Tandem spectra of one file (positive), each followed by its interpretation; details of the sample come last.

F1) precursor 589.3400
86.096|5% [C5H12N+]  116.069|4%  151.049|19% [C7H7N2O2+]
152.033|7% [C7H6NO3+]  163.050|14% [C8H7N2O2+]  184.077|30% [C12H10NO+]
215.138|5% [C10H19N2O3+]  219.114|20% [C12H15N2O2+]  229.155|29% [C11H21N2O3+]
230.113|4%  236.141|39% [C17H18N+]  237.138|5% [C16H17N2+]
245.113|8%  264.137|26%  319.149|9%
326.210|100%  327.214|12%  347.140|9%
What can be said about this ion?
Likely formula C29H44N6O7 ([M+H]+, ion C29H45N6O7+). Confidence 0.93. RT = 182 s

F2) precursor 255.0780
128.050|3% [C9H6N+]  154.066|14% [C11H8N+]  155.064|3%
179.059|3% [C12H7N2+ (loss of C2H4O3)]  181.076|45% [C12H9N2+ (loss of C2H2O3)]  182.080|4%
209.072|17% [C13H9N2O+ (loss of CH2O2)]  227.082|73% [C13H11N2O2+ (loss of CO)]  228.085|8%
237.067|15% [C14H9N2O2+ (loss of H2O)]  255.078|100% [C14H11N2O3+ precursor]
What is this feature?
Level 3: related to the [M+H]+ ion of 11-Hydroxycanthin-6-one, O=c1cccc2c1c1cc[nH]c3ccc(=O)n2c31, with +H2O (+18.0106 Da). (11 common, 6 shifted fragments) Ion formula C14H11N2O3+. Treat the relationship as a lead only. RT = 190 s

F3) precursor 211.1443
84.066|2%  86.096|16% [C5H12N+]  105.070|2% [C8H9+]
114.090|3% [C6H12NO+ (loss of C5H7NO)]  131.932|3%  139.128|3%
153.058|4%  154.079|5%  155.109|3%
155.156|3%  167.160|3%  169.098|2% [C8H13N2O2+ (loss of C3H6)]
171.114|3% [C8H15N2O2+ (loss of C3H4)]  183.148|14% [C10H19N2O+ (loss of CO)]  192.103|2%
197.114|3%  200.060|2%  211.145|100% [C11H19N2O2+ precursor]
What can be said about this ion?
Composition C11H19N2O2+; not identified further. Likely class: Carboxylic acids and derivatives. Confidence 0.95. RT = 222 s.
Candidates for C11H18N2O2 [M+H]+, with the chance of each: Cyclo(proline-leucine), CC(C)CC1NC(=O)C2CCCN2C1=O (10%); CCCCC1NC(=O)C2CCCN2C1=O (5%); something else (85%)

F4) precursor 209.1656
86.093|4%  102.969|2%  117.108|3%
121.078|10%  122.085|5%  123.092|12% [C7H11N2+ (loss of C5H10O)]
134.082|6%  135.091|17% [C8H11N2+ (loss of C4H10O)]  136.098|4%
138.122|3%  149.111|4%  153.102|76% [C8H13N2O+ (loss of C4H8)]
154.104|2%  179.155|6% [C11H19N2+ (loss of CH2O)]  180.159|3%
191.158|24%  192.163|6%  209.165|100% [C12H21N2O+ precursor]
Annotation?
Likely formula C12H20N2O ([M+H]+, ion C12H21N2O+). Confidence 0.93. RT = 184 s.
Candidates for C12H20N2O [M+H]+, with the chance of each: [4-[butyl(methyl)amino]-6-methyl-3-pyridinyl]methanol, CCCCN(C)c1cc(C)ncc1CO (10%); Cc1cc(N(C)CC(C)C)c(CO)cn1 (9%); something else (81%)

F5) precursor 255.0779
128.048|3% [C9H6N+]  154.064|13% [C11H8N+]  155.064|4%
179.060|3% [C12H7N2+ (loss of C2H4O3)]  181.076|41% [C12H9N2+ (loss of C2H2O3)]  182.062|3%
182.078|3%  209.071|17% [C13H9N2O+ (loss of CH2O2)]  227.083|71% [C13H11N2O2+ (loss of CO)]
228.086|8%  237.066|11% [C14H9N2O2+ (loss of H2O)]  255.077|100% [C14H11N2O3+ precursor]
Which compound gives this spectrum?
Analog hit: 11-Hydroxycanthin-6-one | O=c1cccc2c1c1cc[nH]c3ccc(=O)n2c31 | [M+H]+ | delta +18.0106 | +H2O. 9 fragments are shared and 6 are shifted. That gives C14H11N2O3+. The formula is firmer than the structure. RT = 189 s

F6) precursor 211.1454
86.096|22% [C5H12N+]  114.090|6% [C6H12NO+ (loss of C5H7NO)]  125.108|7% [C7H13N2+ (loss of C4H6O2)]
138.129|5% [C9H16N+ (loss of C2H3NO2)]  184.152|4%  197.089|4%
211.145|100% [C11H19N2O2+ precursor]
Identity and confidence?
Likely formula C11H18N2O2 ([M+H]+, ion C11H19N2O2+). Confidence 0.95. RT = 712 s.
Candidates for C11H18N2O2 [M+H]+, with the chance of each: Cyclo(proline-leucine), CC(C)CC1NC(=O)C2CCCN2C1=O (35%); CCCCC1NC(=O)C2CCCN2C1=O (5%); something else (60%)

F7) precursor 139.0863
94.064|14% [C6H8N+ (loss of CH3NO)]  107.060|13% [C6H7N2+ (loss of CH4O)]  108.064|6%
109.071|40%  121.076|100% [C7H9N2+ (loss of H2O)]  122.084|9%
139.086|98% [C7H11N2O+ precursor]
What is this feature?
Likely formula C7H10N2O ([M+H]+, ion C7H11N2O+). Confidence 0.91. RT = 192 s.
Candidates for C7H10N2O [M+H]+, with the chance of each: 2-(3-methylpyrazin-2-yl)ethanol, Cc1nccnc1CCO (23%); 2-(6-methylpyrazin-2-yl)ethanol, Cc1cncc(CCO)n1 (21%); 2-(5-methylpyrazin-2-yl)ethanol, Cc1cnc(CCO)cn1 (5%); 3-(2-methyl-1H-imidazol-5-yl)prop-2-en-1-ol, Cc1ncc(C=CCO)[nH]1 (3%); something else (48%)

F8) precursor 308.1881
91.053|6% [C7H7+ benzyl/tropylium]  116.071|5%  119.049|16% [C8H7O+]
123.043|12% [C7H7O2+]  127.112|10% [C8H15O+ (piece *C(=O)CCCCCCC)]  136.075|77% [C8H10NO+ tyrosine immonium]
137.078|7%  144.050|3%  147.043|6% [C9H7O2+]
165.055|43% [C9H9O3+ (piece *C(Cc1ccc(O)cc1)C(=O)O)]  182.082|100% [C9H12NO3+ (piece *NC(Cc1ccc(O)cc1)C(=O)O)]  183.090|5%
262.184|3%  308.185|3% [C17H26NO4+ precursor]
What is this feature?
Level 2: Tyr-C8:0 | C17H25NO4 | [M+H]+ | CCCCCCCC(=O)NC(Cc1ccc(O)cc1)C(=O)O. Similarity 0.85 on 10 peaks. RT = 195 s

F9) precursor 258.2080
86.095|57% [C5H12N+]  87.097|4%  127.111|18% [C8H15O+]
132.102|100% [C6H14NO2+]  133.101|5% [C10H13+]  136.076|4%
212.202|4%
What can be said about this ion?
Likely formula C14H27NO3 ([M+H]+, ion C14H28NO3+). Confidence 0.99. RT = 228 s.
Candidates for C14H27NO3 [M+H]+, with the chance of each: Leu-C8:0, CCCCCCCC(=O)NC(CC(C)C)C(=O)O (14%); 3-methyl-2-(octanoylamino)pentanoic acid, CCCCCCCC(=O)NC(C(=O)O)C(C)CC (in silico) (6%); something else (80%)

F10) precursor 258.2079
86.096|61% [C5H12N+]  110.059|3%  127.113|11% [C8H15O+]
128.106|3%  128.911|4%  132.102|100% [C6H14NO2+]
133.103|8%  136.074|5% [C8H10NO+]  209.993|4%
235.963|3%  258.207|7% [C14H28NO3+ precursor]
Which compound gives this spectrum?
Likely formula C14H27NO3 ([M+H]+, ion C14H28NO3+). Confidence 0.97. RT = 228 s.
Candidates for C14H27NO3 [M+H]+, with the chance of each: Leu-C8:0, CCCCCCCC(=O)NC(CC(C)C)C(=O)O (14%); 3-methyl-2-(octanoylamino)pentanoic acid, CCCCCCCC(=O)NC(C(=O)O)C(C)CC (in silico) (6%); something else (80%)

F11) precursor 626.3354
116.070|18% [C5H10NO2+]  160.050|17% [C8H6N3O+]  178.061|58% [C8H8N3O2+]
183.150|37% [C10H19N2O+]  188.046|15% [C9H6N3O2+]  206.057|51% [C9H8N3O3+]
207.060|5%  211.145|50% [C11H19N2O2+]  229.156|6% [C11H21N2O3+]
273.136|100%  274.139|16%  301.132|47%
302.135|7%  326.210|61%  327.213|10%
398.185|54% [C20H24N5O4+]  399.188|12%  511.270|11%
What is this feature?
Likely formula C31H43N7O7 ([M+H]+, ion C31H44N7O7+). Confidence 0.96. RT = 188 s

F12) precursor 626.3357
116.070|17% [C5H10NO2+]  160.051|14% [C8H6N3O+]  178.062|51% [C8H8N3O2+]
183.150|42% [C10H19N2O+]  188.046|13% [C9H6N3O2+]  206.057|41% [C9H8N3O3+]
211.145|77% [C11H19N2O2+]  212.149|9%  229.156|8%
273.136|96%  274.140|15%  301.131|68%
302.133|11%  326.210|100%  327.213|17%
398.185|84%  399.188|19%  511.270|18%
Which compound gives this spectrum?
Likely formula C31H43N7O7 ([M+H]+, ion C31H44N7O7+). Likely class: Carboxylic acids and derivatives. Confidence 0.96. RT = 188 s

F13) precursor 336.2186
81.069|5% [C6H9+]  84.962|9%  85.098|5%
95.085|6% [C7H11+]  110.071|6%  118.062|4%
119.047|6% [C8H7O+]  123.044|15% [C7H7O2+]  136.075|49% [C8H10NO+]
137.082|4%  155.144|12% [C10H19O+]  165.055|29% [C9H9O3+]
182.080|100% [C9H12NO3+]  183.085|9%  271.951|4%
296.154|5%  331.116|13%  332.183|5%
Annotation?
[M+H]+ of C19H29NO4. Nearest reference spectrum C10:0 N-Acyl Tyrosine, CCCCCCCCCC(=O)NC(Cc1ccc(O)cc1)C(=O)O; the fit is partial, so an isomer is as likely. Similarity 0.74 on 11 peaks. RT = 229 s

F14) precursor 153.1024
88.952|9%  107.061|8% [C6H7N2+ (loss of C2H6O)]  110.084|10%
135.092|72% [C8H11N2+ (loss of H2O)]  136.092|9%  153.101|100% [C8H13N2O+ precursor]
Which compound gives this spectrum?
Likely formula C8H12N2O ([M+H]+, ion C8H13N2O+). Confidence 0.90. RT = 663 s.
Candidates for C8H12N2O [M+H]+, with the chance of each: (2-amino-6-ethyl-3-pyridinyl)methanol, CCc1ccc(CO)c(N)n1 (26%); 2-ethyl-1,4,5,6-tetrahydrocyclopenta[d]imidazol-4-ol, CCc1nc2c([nH]1)CCC2O (8%); 5,6,7,8-tetrahydro-4H-pyrazolo[1,5-a]azepin-4-ol, OC1CCCCn2nccc21 (6%); CC1CCc2cc(CO)nn21 (5%); something else (55%)

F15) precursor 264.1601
79.050|5%  86.097|5% [C5H12N+]  120.081|100% [C8H10N+]
121.077|13%  130.067|5%  166.087|82% [C9H12NO2+ (loss of C6H10O)]
167.092|5%  168.092|5%  185.117|4% [C10H17O3+ (loss of C5H5N)]
188.060|5%  202.070|5%  210.022|4%
218.149|4%  219.150|4%  238.161|6%
240.074|4%  241.121|6%  253.083|7%
Identity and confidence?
Likely formula C15H21NO3 ([M+H]+, ion C15H22NO3+). Likely class: Carboxylic acids and derivatives. Confidence 0.94. RT = 198 s.
Candidates for C15H21NO3 [M+H]+, with the chance of each: Phe-C6:0, CCCCCC(=O)NC(Cc1ccccc1)C(=O)O (27%); 2-(4-methylpentanoylamino)-3-phenylpropanoic acid, CC(C)CCC(=O)NC(Cc1ccccc1)C(=O)O (7%); something else (66%)

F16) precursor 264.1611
99.079|12% [C6H11O+ (piece *C(=O)CCCCC)]  103.053|5% [C8H7+]  120.080|100% [C8H10N+ phenylalanine immonium]
121.083|8%  131.050|4% [C9H7O+]  166.086|92% [C9H12NO2+ (piece *NC(Cc1ccccc1)C(=O)O)]
167.090|8%  218.158|3%
What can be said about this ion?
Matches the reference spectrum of Phe-C6:0. Formula C15H21NO3, ion [M+H]+, structure CCCCCC(=O)NC(Cc1ccccc1)C(=O)O. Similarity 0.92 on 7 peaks. RT = 197 s

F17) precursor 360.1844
103.039|28% [C4H7O3+]  156.081|26% [C11H10N+]  168.080|26% [C12H10N+]
182.097|17% [C13H12N+]  185.084|13%  198.091|16% [C13H12NO+]
202.122|14% [C13H16NO+]  254.156|19% [C17H20NO+]  258.152|34%
270.151|85% [C17H20NO2+ (loss of C3H6O3)]  282.150|58% [C18H20NO2+ (loss of C2H6O3)]  296.167|27% [C19H22NO2+ (loss of CH2O2 + H2O)]
300.162|96% [C18H22NO3+ (loss of C2H4O2)]  301.166|24%  314.176|19% [C19H24NO3+ (loss of CH2O2)]
324.162|16%  342.177|19%  360.184|100% [C20H26NO5+ precursor]
Annotation?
Likely formula C20H25NO5 ([M+H]+, ion C20H26NO5+). Confidence 0.94. RT = 192 s

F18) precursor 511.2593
86.097|6% [C5H12N+]  116.073|5%  130.064|24% [C9H8N+]
131.067|6%  183.150|4%  217.134|4%
227.118|49% [C14H15N2O+]  228.120|6%  229.156|31% [C11H21N2O3+]
245.115|8%  255.115|100%  256.117|15%
283.111|39%  284.112|4%  380.163|7%
What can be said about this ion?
Likely formula C27H34N4O6 ([M+H]+, ion C27H35N4O6+). Confidence 0.94. RT = 182 s

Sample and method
Species: Escherichia coli
Acquired on: maXis 4G
Study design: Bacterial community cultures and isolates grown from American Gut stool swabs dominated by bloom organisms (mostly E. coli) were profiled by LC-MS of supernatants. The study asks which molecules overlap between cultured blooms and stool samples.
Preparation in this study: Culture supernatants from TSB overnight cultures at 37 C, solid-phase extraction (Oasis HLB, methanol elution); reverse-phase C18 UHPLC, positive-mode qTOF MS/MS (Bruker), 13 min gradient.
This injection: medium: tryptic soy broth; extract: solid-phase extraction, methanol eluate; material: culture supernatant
Data set: AMG Bloom Attack
Tags: bacteria, cultures, bloom
MassIVE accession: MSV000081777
